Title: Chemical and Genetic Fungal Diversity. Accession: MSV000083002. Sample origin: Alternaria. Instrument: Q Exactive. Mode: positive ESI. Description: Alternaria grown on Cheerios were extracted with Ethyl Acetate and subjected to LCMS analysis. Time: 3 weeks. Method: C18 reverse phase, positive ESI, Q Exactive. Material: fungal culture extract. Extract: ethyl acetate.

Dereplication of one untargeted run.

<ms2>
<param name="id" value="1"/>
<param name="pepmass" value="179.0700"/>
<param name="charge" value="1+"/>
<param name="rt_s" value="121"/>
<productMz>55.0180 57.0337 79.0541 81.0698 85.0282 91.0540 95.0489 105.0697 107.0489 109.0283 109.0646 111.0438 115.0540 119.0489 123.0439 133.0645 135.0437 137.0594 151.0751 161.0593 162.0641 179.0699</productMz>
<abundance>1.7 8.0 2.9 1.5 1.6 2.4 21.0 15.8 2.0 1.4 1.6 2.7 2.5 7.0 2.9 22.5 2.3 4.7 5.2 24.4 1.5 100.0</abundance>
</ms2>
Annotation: Ion formula C10H11O3+; adduct and structure open. Confidence 1.00.
Peaks: 179.0699 precursor; 161.0593 C10H9O2+ (loss of H2O); 151.0751 C9H11O2+ (loss of CO); 137.0594 C8H9O2+ (loss of C2H2O); 135.0437 C8H7O2+ (loss of C2H4O); 133.0645 C9H9O+ (loss of CH2O2); 123.0439 C7H7O2+ (loss of C3H4O); 119.0489 C8H7O+ (loss of C2H4O2); 115.0540 C9H7+ (loss of CH2O2 + H2O); 111.0438 C6H7O2+ (loss of C4H4O); 109.0646 C7H9O+ (loss of C3H2O2); 109.0283 C6H5O2+ (loss of C4H6O); 107.0489 C7H7O+ (loss of C3H4O2); 105.0697 C8H9+ (loss of C2H2O3); 95.0489 C6H7O+ (loss of C4H4O2); 91.0540 C7H7+ (loss of C3H4O3); 85.0282 C4H5O2+ (loss of C6H6O); 81.0698 C6H9+ (loss of C4H2O3); 79.0541 C6H7+ (loss of C4H4O3); 57.0337 C3H5O+ (loss of C7H6O2); 55.0180 C3H3O+ (loss of C7H8O2)

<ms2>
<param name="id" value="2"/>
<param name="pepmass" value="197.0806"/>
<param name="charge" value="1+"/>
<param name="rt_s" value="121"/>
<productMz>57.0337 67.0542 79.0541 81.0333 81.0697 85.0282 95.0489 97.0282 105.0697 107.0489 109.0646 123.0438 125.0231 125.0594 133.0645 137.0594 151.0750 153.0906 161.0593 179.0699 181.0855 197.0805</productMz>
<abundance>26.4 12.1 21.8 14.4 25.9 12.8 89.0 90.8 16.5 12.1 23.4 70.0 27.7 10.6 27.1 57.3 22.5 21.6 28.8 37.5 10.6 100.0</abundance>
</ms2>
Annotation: Ion formula C10H13O4+; adduct and structure open. Confidence 1.00.
Peaks: 197.0805 precursor; 179.0699 C10H11O3+ (loss of H2O); 161.0593 C10H9O2+ (loss of 2 H2O); 153.0906 C9H13O2+ (loss of CO2); 151.0750 C9H11O2+ (loss of CH2O2); 137.0594 C8H9O2+ (loss of C2H4O2); 133.0645 C9H9O+ (loss of CH2O2 + H2O); 125.0594 C7H9O2+ (loss of C3H4O2); 125.0231 C6H5O3+ (loss of C4H8O); 123.0438 C7H7O2+ (loss of C3H6O2); 109.0646 C7H9O+ (loss of C3H4O3); 107.0489 C7H7O+ (loss of C3H6O3); 105.0697 C8H9+ (loss of C2H4O4); 97.0282 C5H5O2+ (loss of C5H8O2); 95.0489 C6H7O+ (loss of C4H6O3); 85.0282 C4H5O2+ (loss of C6H8O2); 81.0697 C6H9+ (loss of C4H4O4); 81.0333 C5H5O+ (loss of C5H8O3); 79.0541 C6H7+ (loss of C4H6O4); 67.0542 C5H7+ (loss of C5H6O4); 57.0337 C3H5O+ (loss of C7H8O3)

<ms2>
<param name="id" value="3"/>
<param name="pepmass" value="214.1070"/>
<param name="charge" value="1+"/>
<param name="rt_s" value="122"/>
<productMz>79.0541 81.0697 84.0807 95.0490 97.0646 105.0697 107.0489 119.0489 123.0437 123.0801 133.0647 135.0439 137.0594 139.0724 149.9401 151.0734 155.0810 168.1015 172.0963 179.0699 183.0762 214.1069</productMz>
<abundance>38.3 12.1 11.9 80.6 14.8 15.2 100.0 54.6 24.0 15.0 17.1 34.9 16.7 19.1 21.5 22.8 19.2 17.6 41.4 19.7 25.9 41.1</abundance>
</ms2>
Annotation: Ion formula C10H16NO4+; adduct and structure open. Confidence 1.00.
Peaks: 214.1069 precursor; 179.0699 C10H11O3+ (loss of H2O + NH3); 172.0963 C8H14NO3+ (loss of C2H2O); 168.1015 C9H14NO2+ (loss of CH2O2); 137.0594 C8H9O2+ (loss of C2H7NO2); 135.0439 C8H7O2+ (loss of C2H9NO2); 133.0647 C9H9O+ (loss of CH7NO3); 123.0801 C8H11O+ (loss of C2H5NO3); 123.0437 C7H7O2+ (loss of C3H9NO2); 119.0489 C8H7O+ (loss of C2H9NO3); 107.0489 C7H7O+ (loss of C3H9NO3); 105.0697 C8H9+ (loss of C2H7NO4); 97.0646 C6H9O+ (loss of C4H7NO3); 95.0490 C6H7O+ (loss of C4H9NO3); 81.0697 C6H9+ (loss of C4H7NO4); 79.0541 C6H7+ (loss of C4H9NO4)

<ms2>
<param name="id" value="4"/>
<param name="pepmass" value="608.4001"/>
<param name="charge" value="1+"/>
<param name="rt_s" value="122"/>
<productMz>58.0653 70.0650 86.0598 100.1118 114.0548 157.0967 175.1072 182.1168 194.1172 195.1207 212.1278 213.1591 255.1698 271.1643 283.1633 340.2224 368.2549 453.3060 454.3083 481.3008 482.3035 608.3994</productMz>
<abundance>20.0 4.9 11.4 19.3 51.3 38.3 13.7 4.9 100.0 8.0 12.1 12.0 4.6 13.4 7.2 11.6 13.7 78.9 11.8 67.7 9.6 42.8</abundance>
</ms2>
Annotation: Likely formula C31H53N5O7 ([M+H]+, ion C31H54N5O7+). Likely class: Peptidomimetics. Confidence 1.00.
Chance of each structure for C31H53N5O7 [M+H]+: 7% CCC(C)C1NC(=O)C2CCCN2C(=O)C(C(C)CC)OC(=O)CCNC(=O)C(C)N(C)C(=O)C(C(C)CC)N(C)C1=O; 6% CCC(C)C1N=C(O)C2CCCN2C(=O)C(CC(C)C)OC(=O)CCN=C(O)C(C)N(C)C(=O)C(C(C)CC)N(C)C1=O; 87% none of these
Peaks: 608.3994 precursor; 481.3008 C24H41N4O6+ (loss of C7H13NO); 453.3060 C23H41N4O5+ (loss of C8H13NO2); 340.2224 C17H30N3O4+; 271.1643 C13H23N2O4+; 255.1698 C13H23N2O3+; 213.1591 C11H21N2O2+; 212.1278 C11H18NO3+; 194.1172 C11H16NO2+; 182.1168 C10H16NO2+; 175.1072 C7H15N2O3+; 157.0967 C7H13N2O2+; 114.0548 C5H8NO2+; 100.1118 C6H14N+; 86.0598 C4H8NO+; 70.0650 C4H8N+; 58.0653 C3H8N+

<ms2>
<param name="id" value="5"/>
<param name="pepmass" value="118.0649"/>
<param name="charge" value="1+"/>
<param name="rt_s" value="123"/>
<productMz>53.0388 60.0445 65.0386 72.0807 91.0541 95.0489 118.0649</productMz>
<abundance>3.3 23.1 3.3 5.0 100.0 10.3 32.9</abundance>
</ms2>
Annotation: Ion formula C8H8N+; adduct and structure open. Confidence 1.00.
Peaks: 118.0649 precursor; 91.0541 C7H7+ (loss of HCN)

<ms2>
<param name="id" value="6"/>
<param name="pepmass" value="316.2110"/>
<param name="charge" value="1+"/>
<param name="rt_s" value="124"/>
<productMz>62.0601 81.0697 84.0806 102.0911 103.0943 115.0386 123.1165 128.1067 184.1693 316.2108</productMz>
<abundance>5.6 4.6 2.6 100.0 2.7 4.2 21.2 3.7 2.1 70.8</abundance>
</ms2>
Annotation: Likely formula C16H29NO5 ([M+H]+, ion C16H30NO5+). Likely class: Fatty Acyls. Confidence 0.92.
Chance of each structure for C16H29NO5 [M+H]+: 11% COC(=O)CCC(=O)OCCN1C(C)(C)CC(O)CC1(C)C; 3% CC1(C)CC(OC(=O)CCCC(=O)O)CC(C)(C)N1CCO (in silico); 3% COC(=O)CCC(=O)OC1CC(C)(C)N(CCO)C(C)(C)C1 (in silico); 83% none of these
Peaks: 316.2108 precursor; 123.1165 C9H15+ (loss of C7H15NO5); 115.0386 C5H7O3+; 102.0911 C5H12NO+; 81.0697 C6H9+; 62.0601 C2H8NO+

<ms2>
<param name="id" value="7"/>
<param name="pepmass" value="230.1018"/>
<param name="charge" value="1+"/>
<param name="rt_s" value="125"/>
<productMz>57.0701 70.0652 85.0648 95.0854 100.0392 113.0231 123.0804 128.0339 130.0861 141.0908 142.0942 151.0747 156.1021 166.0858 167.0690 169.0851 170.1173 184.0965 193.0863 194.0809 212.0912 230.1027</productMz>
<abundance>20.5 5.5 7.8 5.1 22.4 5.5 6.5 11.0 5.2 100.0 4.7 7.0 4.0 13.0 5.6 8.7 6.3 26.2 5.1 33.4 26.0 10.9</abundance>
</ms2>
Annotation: Likely formula C10H15NO5 ([M+H]+, ion C10H16NO5+). Confidence 0.81.
Peaks: 230.1027 precursor; 212.0912 C10H14NO4+ (loss of H2O); 194.0809 C10H12NO3+ (loss of 2 H2O); 184.0965 C9H14NO3+ (loss of CH2O2); 169.0851 C9H13O3+ (loss of CH3NO2); 167.0690 C9H11O3+ (loss of CH5NO2); 166.0858 C9H12NO2+ (loss of CH2O2 + H2O); 151.0747 C9H11O2+ (loss of CH5NO3); 141.0908 C8H13O2+ (loss of C2H3NO3); 130.0861 C6H12NO2+ (loss of C4H4O3); 128.0339 C5H6NO3+ (loss of C5H10O2); 123.0804 C8H11O+ (loss of C2H5NO4); 113.0231 C5H5O3+ (loss of C5H11NO2); 100.0392 C4H6NO2+ (loss of C6H10O3); 95.0854 C7H11+ (loss of C3H5NO5); 85.0648 C5H9O+ (loss of C5H7NO4); 70.0652 C4H8N+ (loss of C6H8O5); 57.0701 C4H9+ (loss of C6H7NO5)

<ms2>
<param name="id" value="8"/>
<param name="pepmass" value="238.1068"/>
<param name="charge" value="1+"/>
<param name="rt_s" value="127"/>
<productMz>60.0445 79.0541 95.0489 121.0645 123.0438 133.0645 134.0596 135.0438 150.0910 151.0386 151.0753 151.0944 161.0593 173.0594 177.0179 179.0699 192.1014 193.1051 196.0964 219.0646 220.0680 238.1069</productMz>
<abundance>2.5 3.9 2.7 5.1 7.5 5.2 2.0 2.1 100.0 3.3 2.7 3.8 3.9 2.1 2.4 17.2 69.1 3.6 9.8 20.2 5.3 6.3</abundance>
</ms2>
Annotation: Likely formula C12H15NO4 ([M+H]+, ion C12H16NO4+). Likely class: Carboxylic acids and derivatives. Confidence 0.96.
Peaks: 238.1069 precursor; 196.0964 C10H14NO3+ (loss of C2H2O); 192.1014 C11H14NO2+ (loss of CH2O2); 179.0699 C10H11O3+ (loss of C2H5NO); 150.0910 C9H12NO+ (loss of C3H4O3); 133.0645 C9H9O+ (loss of C3H7NO3); 123.0438 C7H7O2+ (loss of C5H9NO2); 121.0645 C8H9O+ (loss of C4H7NO3)

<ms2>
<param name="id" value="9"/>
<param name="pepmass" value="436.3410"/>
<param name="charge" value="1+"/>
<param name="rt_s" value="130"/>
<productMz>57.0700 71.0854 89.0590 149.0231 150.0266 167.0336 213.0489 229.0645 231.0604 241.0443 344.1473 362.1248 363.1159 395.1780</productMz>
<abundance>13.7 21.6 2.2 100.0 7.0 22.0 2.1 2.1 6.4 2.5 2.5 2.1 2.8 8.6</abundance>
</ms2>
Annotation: Likely formula C26H42O4 ([M+NH4]+, ion C26H46NO4+). Likely class: Benzene and substituted derivatives. Confidence 0.90.
Chance of each structure for C26H42O4 [M+NH4]+: 11% Dinonyl phthalate, CCCCCCCCCOC(=O)c1ccccc1C(=O)OCCCCCCCCC; 5% Octyl decyl phthalate, CCCCCCCCCCOC(=O)c1ccccc1C(=O)OCCCCCCCC; 4% 1-O-heptyl 2-O-undecyl benzene-1,2-dicarboxylate, CCCCCCCCCCCOC(=O)c1ccccc1C(=O)OCCCCCCC; 3% bis(2-ethylheptyl) benzene-1,2-dicarboxylate, CCCCCC(CC)COC(=O)c1ccccc1C(=O)OCC(CC)CCCCC; 77% none of these
Peaks: 167.0336 C8H7O4+; 149.0231 C8H5O3+; 71.0854 C5H11+; 57.0700 C4H9+

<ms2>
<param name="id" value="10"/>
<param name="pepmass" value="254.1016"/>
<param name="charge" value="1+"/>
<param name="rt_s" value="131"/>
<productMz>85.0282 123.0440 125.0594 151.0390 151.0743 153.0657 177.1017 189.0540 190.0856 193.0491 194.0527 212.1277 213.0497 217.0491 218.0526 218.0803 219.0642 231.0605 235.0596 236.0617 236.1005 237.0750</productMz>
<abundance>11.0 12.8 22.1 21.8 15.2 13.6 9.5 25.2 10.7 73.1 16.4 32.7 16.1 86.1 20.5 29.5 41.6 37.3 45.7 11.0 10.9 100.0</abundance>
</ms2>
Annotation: Ion formula C12H16NO5+; adduct and structure open. Confidence 0.94.
Peaks: 237.0750 C12H13O5+ (loss of NH3); 219.0642 C12H11O4+ (loss of H2O + NH3); 218.0803 C12H12NO3+ (loss of 2 H2O); 193.0491 C10H9O4+ (loss of C2H7NO); 190.0856 C11H12NO2+ (loss of CH2O2 + H2O); 189.0540 C11H9O3+ (loss of CH7NO2); 151.0743 C9H11O2+ (loss of C3H5NO3); 151.0390 C8H7O3+ (loss of C4H9NO2); 125.0594 C7H9O2+ (loss of C5H7NO3); 123.0440 C7H7O2+ (loss of C5H9NO3); 85.0282 C4H5O2+ (loss of C8H11NO3)

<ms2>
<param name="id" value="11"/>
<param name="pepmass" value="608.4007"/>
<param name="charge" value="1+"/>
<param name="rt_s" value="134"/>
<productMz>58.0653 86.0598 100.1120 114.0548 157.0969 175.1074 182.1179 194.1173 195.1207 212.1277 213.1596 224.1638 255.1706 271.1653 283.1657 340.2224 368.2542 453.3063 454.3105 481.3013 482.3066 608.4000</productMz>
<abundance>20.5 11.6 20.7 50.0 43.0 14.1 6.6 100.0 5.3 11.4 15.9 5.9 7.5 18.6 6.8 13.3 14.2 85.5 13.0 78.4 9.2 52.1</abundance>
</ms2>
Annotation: Likely formula C31H53N5O7 ([M+H]+, ion C31H54N5O7+). Likely class: Peptidomimetics. Confidence 1.00.
Chance of each structure for C31H53N5O7 [M+H]+: 7% CCC(C)C1NC(=O)C2CCCN2C(=O)C(C(C)CC)OC(=O)CCNC(=O)C(C)N(C)C(=O)C(C(C)CC)N(C)C1=O; 6% CCC(C)C1N=C(O)C2CCCN2C(=O)C(CC(C)C)OC(=O)CCN=C(O)C(C)N(C)C(=O)C(C(C)CC)N(C)C1=O; 87% none of these
Peaks: 608.4000 precursor; 481.3013 C24H41N4O6+ (loss of C7H13NO); 453.3063 C23H41N4O5+ (loss of C8H13NO2); 368.2542 C19H34N3O4+; 340.2224 C17H30N3O4+; 283.1657 C14H23N2O4+; 271.1653 C13H23N2O4+; 255.1706 C13H23N2O3+; 224.1638 C13H22NO2+; 213.1596 C11H21N2O2+; 212.1277 C11H18NO3+; 194.1173 C11H16NO2+; 182.1179 C10H16NO2+; 175.1074 C7H15N2O3+; 157.0969 C7H13N2O2+; 114.0548 C5H8NO2+; 100.1120 C6H14N+; 86.0598 C4H8NO+; 58.0653 C3H8N+

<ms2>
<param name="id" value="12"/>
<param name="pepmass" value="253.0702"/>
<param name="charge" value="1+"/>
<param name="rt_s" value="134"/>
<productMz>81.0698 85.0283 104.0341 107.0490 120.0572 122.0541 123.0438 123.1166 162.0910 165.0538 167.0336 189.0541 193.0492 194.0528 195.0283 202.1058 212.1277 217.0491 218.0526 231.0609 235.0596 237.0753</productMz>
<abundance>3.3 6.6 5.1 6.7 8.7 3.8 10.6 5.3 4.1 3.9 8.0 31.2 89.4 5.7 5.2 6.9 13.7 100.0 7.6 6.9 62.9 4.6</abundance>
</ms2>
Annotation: Likely formula C12H12O6 ([M+H]+, ion C12H13O6+). Confidence 0.99.
Chance of each structure for C12H12O6 [M+H]+: 12% CC1(O)CC(=O)c2c(CC(=O)O)cc(O)cc2O1 (in silico); 88% none of these
Peaks: 235.0596 C12H11O5+ (loss of H2O); 217.0491 C12H9O4+ (loss of 2 H2O); 195.0283 C9H7O5+ (loss of C3H6O); 193.0492 C10H9O4+ (loss of C2H4O2); 189.0541 C11H9O3+ (loss of CH2O2 + H2O); 167.0336 C8H7O4+ (loss of C4H6O2); 123.0438 C7H7O2+ (loss of C5H6O4); 107.0490 C7H7O+ (loss of C5H6O5); 85.0283 C4H5O2+ (loss of C8H8O4)

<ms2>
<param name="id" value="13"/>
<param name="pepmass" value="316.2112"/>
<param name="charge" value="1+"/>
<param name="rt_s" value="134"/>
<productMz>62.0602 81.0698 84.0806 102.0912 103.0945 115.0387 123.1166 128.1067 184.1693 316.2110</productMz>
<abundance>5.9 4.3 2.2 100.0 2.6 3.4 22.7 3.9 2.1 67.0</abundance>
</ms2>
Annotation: Likely formula C16H29NO5 ([M+H]+, ion C16H30NO5+). Likely class: Fatty Acyls. Confidence 0.92.
Chance of each structure for C16H29NO5 [M+H]+: 11% COC(=O)CCC(=O)OCCN1C(C)(C)CC(O)CC1(C)C; 3% CC1(C)CC(OC(=O)CCCC(=O)O)CC(C)(C)N1CCO (in silico); 3% COC(=O)CCC(=O)OC1CC(C)(C)N(CCO)C(C)(C)C1 (in silico); 83% none of these
Peaks: 316.2110 precursor; 123.1166 C9H15+ (loss of C7H15NO5); 102.0912 C5H12NO+; 81.0698 C6H9+; 62.0602 C2H8NO+

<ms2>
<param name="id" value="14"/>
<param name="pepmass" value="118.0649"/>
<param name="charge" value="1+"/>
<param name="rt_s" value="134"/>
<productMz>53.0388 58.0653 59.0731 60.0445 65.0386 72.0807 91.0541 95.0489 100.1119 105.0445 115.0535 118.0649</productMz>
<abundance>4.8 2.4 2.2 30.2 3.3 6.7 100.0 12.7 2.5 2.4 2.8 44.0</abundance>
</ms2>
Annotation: Ion formula C8H8N+; adduct and structure open. Confidence 1.00.
Peaks: 118.0649 precursor; 91.0541 C7H7+ (loss of HCN); 53.0388 C4H5+ (loss of C4H3N)

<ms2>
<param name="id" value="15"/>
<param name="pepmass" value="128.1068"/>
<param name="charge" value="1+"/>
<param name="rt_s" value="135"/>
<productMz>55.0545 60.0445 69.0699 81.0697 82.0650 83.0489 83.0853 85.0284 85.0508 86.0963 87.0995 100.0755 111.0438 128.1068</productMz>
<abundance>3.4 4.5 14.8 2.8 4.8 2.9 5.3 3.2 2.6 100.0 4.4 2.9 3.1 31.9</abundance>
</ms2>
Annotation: Ion formula C7H14NO+; adduct and structure open. Confidence 1.00.
Chance of each structure: 24% 3-Amino-5-methylhexanoic acid, CC(C)CC(N)CC(=O)O as [M+H-H2O]+; 5% 4-butylazetidin-2-one, CCCCC1CC(=O)N1 as [M+H]+; 4% 3-Amino-4-methylhexanoic acid, CCC(C)C(N)CC(=O)O as [M+H-H2O]+; 3% 4-(2-methylpropyl)azetidin-2-one, CC(C)CC1CC(=O)N1 as [M+H]+; 64% none of these
Peaks: 128.1068 precursor; 86.0963 C5H12N+ (loss of C2H2O); 83.0853 C6H11+ (loss of CH3NO); 82.0650 C5H8N+ (loss of C2H6O); 69.0699 C5H9+ (loss of C2H5NO); 60.0445 C2H6NO+ (loss of C5H8)

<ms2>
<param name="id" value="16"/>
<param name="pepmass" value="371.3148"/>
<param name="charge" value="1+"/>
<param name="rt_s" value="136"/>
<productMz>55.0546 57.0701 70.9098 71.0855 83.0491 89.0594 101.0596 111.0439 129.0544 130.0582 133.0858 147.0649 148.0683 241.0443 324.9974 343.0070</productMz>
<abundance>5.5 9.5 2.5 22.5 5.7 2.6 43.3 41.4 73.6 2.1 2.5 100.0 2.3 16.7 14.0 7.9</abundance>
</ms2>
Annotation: Level 3: C22H42O4 | [M+H]+ | Di(2-ethylhexyl) adipate or isomer | CCCCC(CC)COC(=O)CCCCC(=O)OCC(CC)CCCC. Class: Fatty Acyls.
Peaks: 147.0649 C6H11O4+; 129.0544 C6H9O3+; 111.0439 C6H7O2+; 101.0596 C5H9O2+; 71.0855 C5H11+; 57.0701 C4H9+; 55.0546 C4H7+

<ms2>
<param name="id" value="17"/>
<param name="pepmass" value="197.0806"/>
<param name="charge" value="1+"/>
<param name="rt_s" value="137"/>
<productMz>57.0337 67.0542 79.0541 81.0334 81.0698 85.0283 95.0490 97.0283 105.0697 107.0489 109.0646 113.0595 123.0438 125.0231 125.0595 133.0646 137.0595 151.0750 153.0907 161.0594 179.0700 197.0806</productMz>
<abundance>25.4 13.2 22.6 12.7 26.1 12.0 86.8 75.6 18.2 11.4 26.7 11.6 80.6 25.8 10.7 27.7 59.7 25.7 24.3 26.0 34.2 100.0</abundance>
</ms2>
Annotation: Ion formula C10H13O4+; adduct and structure open. Confidence 1.00.
Peaks: 197.0806 precursor; 179.0700 C10H11O3+ (loss of H2O); 161.0594 C10H9O2+ (loss of 2 H2O); 153.0907 C9H13O2+ (loss of CO2); 151.0750 C9H11O2+ (loss of CH2O2); 137.0595 C8H9O2+ (loss of C2H4O2); 133.0646 C9H9O+ (loss of CH2O2 + H2O); 125.0595 C7H9O2+ (loss of C3H4O2); 125.0231 C6H5O3+ (loss of C4H8O); 123.0438 C7H7O2+ (loss of C3H6O2); 113.0595 C6H9O2+ (loss of C4H4O2); 109.0646 C7H9O+ (loss of C3H4O3); 107.0489 C7H7O+ (loss of C3H6O3); 105.0697 C8H9+ (loss of C2H4O4); 97.0283 C5H5O2+ (loss of C5H8O2); 95.0490 C6H7O+ (loss of C4H6O3); 85.0283 C4H5O2+ (loss of C6H8O2); 81.0698 C6H9+ (loss of C4H4O4); 81.0334 C5H5O+ (loss of C5H8O3); 79.0541 C6H7+ (loss of C4H6O4); 67.0542 C5H7+ (loss of C5H6O4); 57.0337 C3H5O+ (loss of C7H8O3)

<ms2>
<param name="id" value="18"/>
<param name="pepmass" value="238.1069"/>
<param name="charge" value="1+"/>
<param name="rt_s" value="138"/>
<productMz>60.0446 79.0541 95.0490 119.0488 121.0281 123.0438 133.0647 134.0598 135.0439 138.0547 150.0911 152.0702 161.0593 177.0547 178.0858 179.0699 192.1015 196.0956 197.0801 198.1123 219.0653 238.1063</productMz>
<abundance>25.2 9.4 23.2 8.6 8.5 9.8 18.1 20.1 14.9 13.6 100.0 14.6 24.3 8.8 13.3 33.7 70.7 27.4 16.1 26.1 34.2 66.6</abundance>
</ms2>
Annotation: Likely formula C12H15NO4 ([M+H]+, ion C12H16NO4+). Likely class: Carboxylic acids and derivatives. Confidence 0.92.
Peaks: 238.1063 precursor; 197.0801 C10H13O4+ (loss of C2H3N); 196.0956 C10H14NO3+ (loss of C2H2O); 192.1015 C11H14NO2+ (loss of CH2O2); 179.0699 C10H11O3+ (loss of C2H5NO); 178.0858 C10H12NO2+ (loss of C2H4O2); 177.0547 C10H9O3+ (loss of C2H7NO); 161.0593 C10H9O2+ (loss of C2H7NO2); 152.0702 C8H10NO2+ (loss of C4H6O2); 150.0911 C9H12NO+ (loss of C3H4O3); 138.0547 C7H8NO2+ (loss of C5H8O2); 135.0439 C8H7O2+ (loss of C4H9NO2); 134.0598 C8H8NO+ (loss of C4H8O3); 133.0647 C9H9O+ (loss of C3H7NO3); 123.0438 C7H7O2+ (loss of C5H9NO2); 121.0281 C7H5O2+ (loss of C5H11NO2); 119.0488 C8H7O+ (loss of C4H9NO3); 95.0490 C6H7O+ (loss of C6H9NO3); 79.0541 C6H7+ (loss of C6H9NO4); 60.0446 C2H6NO+ (loss of C10H10O3)

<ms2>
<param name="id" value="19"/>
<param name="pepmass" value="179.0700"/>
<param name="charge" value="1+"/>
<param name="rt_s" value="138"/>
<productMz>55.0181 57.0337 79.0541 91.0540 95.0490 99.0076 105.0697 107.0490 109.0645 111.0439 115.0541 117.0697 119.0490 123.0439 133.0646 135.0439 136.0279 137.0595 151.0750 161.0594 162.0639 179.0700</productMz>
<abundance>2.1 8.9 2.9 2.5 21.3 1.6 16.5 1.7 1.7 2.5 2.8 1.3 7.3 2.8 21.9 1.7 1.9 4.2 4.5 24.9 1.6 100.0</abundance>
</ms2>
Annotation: Ion formula C10H11O3+; adduct and structure open. Confidence 1.00.
Peaks: 179.0700 precursor; 161.0594 C10H9O2+ (loss of H2O); 151.0750 C9H11O2+ (loss of CO); 137.0595 C8H9O2+ (loss of C2H2O); 135.0439 C8H7O2+ (loss of C2H4O); 133.0646 C9H9O+ (loss of CH2O2); 123.0439 C7H7O2+ (loss of C3H4O); 119.0490 C8H7O+ (loss of C2H4O2); 117.0697 C9H9+ (loss of CH2O3); 115.0541 C9H7+ (loss of CH2O2 + H2O); 111.0439 C6H7O2+ (loss of C4H4O); 109.0645 C7H9O+ (loss of C3H2O2); 107.0490 C7H7O+ (loss of C3H4O2); 105.0697 C8H9+ (loss of C2H2O3); 99.0076 C4H3O3+ (loss of C6H8); 95.0490 C6H7O+ (loss of C4H4O2); 91.0540 C7H7+ (loss of C3H4O3); 79.0541 C6H7+ (loss of C4H4O3); 57.0337 C3H5O+ (loss of C7H6O2); 55.0181 C3H3O+ (loss of C7H8O2)

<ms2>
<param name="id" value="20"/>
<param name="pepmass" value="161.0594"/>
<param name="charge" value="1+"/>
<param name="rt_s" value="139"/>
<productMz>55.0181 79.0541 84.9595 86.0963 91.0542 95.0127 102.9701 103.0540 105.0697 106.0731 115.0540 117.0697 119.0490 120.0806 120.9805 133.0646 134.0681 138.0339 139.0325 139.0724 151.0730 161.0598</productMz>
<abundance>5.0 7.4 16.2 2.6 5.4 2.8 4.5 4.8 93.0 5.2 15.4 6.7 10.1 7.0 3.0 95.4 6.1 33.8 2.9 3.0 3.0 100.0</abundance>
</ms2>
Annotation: Ion formula C10H9O2+; adduct and structure open. Confidence 1.00.
Peaks: 161.0598 precursor; 133.0646 C9H9O+ (loss of CO); 119.0490 C8H7O+ (loss of C2H2O); 117.0697 C9H9+ (loss of CO2); 115.0540 C9H7+ (loss of CH2O2); 105.0697 C8H9+ (loss of C2O2); 103.0540 C8H7+ (loss of C2H2O2); 91.0542 C7H7+ (loss of C3H2O2); 79.0541 C6H7+ (loss of C4H2O2); 55.0181 C3H3O+ (loss of C7H6O)

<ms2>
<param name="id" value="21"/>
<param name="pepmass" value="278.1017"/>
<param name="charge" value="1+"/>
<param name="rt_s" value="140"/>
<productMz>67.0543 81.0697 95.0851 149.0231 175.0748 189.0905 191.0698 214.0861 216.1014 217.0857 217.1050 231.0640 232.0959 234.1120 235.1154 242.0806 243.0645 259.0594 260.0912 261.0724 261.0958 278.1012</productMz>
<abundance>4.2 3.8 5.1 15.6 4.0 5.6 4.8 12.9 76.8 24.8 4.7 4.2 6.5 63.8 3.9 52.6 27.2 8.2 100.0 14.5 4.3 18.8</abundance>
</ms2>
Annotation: Ion formula C14H16NO5+; adduct and structure open. Confidence 0.99.
Peaks: 278.1012 precursor; 260.0912 C14H14NO4+ (loss of H2O); 243.0645 C14H11O4+ (loss of H2O + NH3); 242.0806 C14H12NO3+ (loss of 2 H2O); 234.1120 C13H16NO3+ (loss of CO2); 232.0959 C13H14NO3+ (loss of CH2O2); 231.0640 C13H11O4+ (loss of CH5NO); 217.0857 C13H13O3+ (loss of CH3NO2); 216.1014 C13H14NO2+ (loss of CH2O3); 214.0861 C13H12NO2+ (loss of CH2O2 + H2O); 191.0698 C11H11O3+ (loss of C3H5NO2); 189.0905 C12H13O2+ (loss of C2H3NO3); 149.0231 C8H5O3+ (loss of C6H11NO2); 95.0851 C7H11+ (loss of C7H5NO5); 67.0543 C5H7+

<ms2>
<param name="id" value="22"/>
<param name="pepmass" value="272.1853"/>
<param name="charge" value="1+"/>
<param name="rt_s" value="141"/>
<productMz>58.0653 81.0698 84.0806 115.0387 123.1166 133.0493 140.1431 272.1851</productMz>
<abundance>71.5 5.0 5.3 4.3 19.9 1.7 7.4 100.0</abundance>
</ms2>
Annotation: Likely formula C14H25NO4 ([M+H]+, ion C14H26NO4+). Likely class: Fatty Acyls. Confidence 0.98.
Chance of each structure for C14H25NO4 [M+H]+: 25% COC(=O)CCC(=O)OC1CC(C)(C)NC(C)(C)C1; 23% CC1(C)CC(OC(=O)CCCC(=O)O)CC(C)(C)N1; 4% CC(CC(=O)OC1CC(C)(C)NC(C)(C)C1)C(=O)O; 48% none of these
Peaks: 272.1851 precursor; 140.1431 C9H18N+ (loss of C5H8O4); 123.1166 C9H15+ (loss of C5H11NO4); 115.0387 C5H7O3+ (loss of C9H19NO); 84.0806 C5H10N+ (loss of C9H16O4); 81.0698 C6H9+ (loss of C8H17NO4); 58.0653 C3H8N+

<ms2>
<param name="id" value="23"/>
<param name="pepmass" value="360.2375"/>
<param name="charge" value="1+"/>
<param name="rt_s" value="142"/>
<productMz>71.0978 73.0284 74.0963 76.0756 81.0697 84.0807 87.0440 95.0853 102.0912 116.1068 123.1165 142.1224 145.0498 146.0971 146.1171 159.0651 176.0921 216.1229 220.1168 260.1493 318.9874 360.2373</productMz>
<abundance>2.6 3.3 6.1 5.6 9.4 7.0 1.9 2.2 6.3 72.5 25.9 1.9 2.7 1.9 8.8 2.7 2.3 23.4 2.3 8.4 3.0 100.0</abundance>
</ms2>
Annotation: Likely formula C18H33NO6 ([M+H]+, ion C18H34NO6+). Confidence 0.92.
Peaks: 360.2373 precursor; 260.1493 C12H22NO5+ (loss of C6H12O); 216.1229 C10H18NO4+ (loss of C8H16O2); 146.1171 C7H16NO2+; 123.1165 C9H15+; 116.1068 C6H14NO+; 102.0912 C5H12NO+; 84.0807 C5H10N+; 81.0697 C6H9+; 76.0756 C3H10NO+; 74.0963 C4H12N+; 73.0284 C3H5O2+

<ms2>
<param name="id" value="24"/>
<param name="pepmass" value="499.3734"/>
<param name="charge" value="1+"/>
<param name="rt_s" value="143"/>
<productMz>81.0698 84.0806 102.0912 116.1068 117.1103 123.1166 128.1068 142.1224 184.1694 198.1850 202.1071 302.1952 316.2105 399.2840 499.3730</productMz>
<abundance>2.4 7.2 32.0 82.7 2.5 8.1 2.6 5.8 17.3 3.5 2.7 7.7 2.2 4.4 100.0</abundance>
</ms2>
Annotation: Likely formula C27H50N2O6 ([M+H]+, ion C27H51N2O6+). Confidence 0.97.
Peaks: 499.3730 precursor; 399.2840 C21H39N2O5+ (loss of C6H12O); 302.1952 C15H28NO5+ (loss of C12H23NO); 198.1850 C12H24NO+; 184.1694 C11H22NO+; 142.1224 C8H16NO+; 123.1166 C9H15+; 116.1068 C6H14NO+; 102.0912 C5H12NO+; 84.0806 C5H10N+

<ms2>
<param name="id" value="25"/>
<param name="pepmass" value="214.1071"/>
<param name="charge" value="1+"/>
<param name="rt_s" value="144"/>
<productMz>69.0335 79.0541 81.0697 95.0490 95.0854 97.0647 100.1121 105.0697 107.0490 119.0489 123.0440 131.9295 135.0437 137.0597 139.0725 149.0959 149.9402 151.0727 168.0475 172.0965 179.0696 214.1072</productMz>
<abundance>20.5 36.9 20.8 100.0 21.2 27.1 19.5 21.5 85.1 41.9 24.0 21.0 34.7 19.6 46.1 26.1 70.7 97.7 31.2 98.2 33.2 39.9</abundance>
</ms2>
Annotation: Ion formula C10H16NO4+; adduct and structure open. Confidence 1.00.
Peaks: 214.1072 precursor; 179.0696 C10H11O3+ (loss of H2O + NH3); 172.0965 C8H14NO3+ (loss of C2H2O); 137.0597 C8H9O2+ (loss of C2H7NO2); 135.0437 C8H7O2+ (loss of C2H9NO2); 123.0440 C7H7O2+ (loss of C3H9NO2); 119.0489 C8H7O+ (loss of C2H9NO3); 107.0490 C7H7O+ (loss of C3H9NO3); 105.0697 C8H9+ (loss of C2H7NO4); 97.0647 C6H9O+ (loss of C4H7NO3); 95.0854 C7H11+ (loss of C3H5NO4); 95.0490 C6H7O+ (loss of C4H9NO3); 81.0697 C6H9+ (loss of C4H7NO4); 79.0541 C6H7+ (loss of C4H9NO4); 69.0335 C4H5O+ (loss of C6H11NO3)
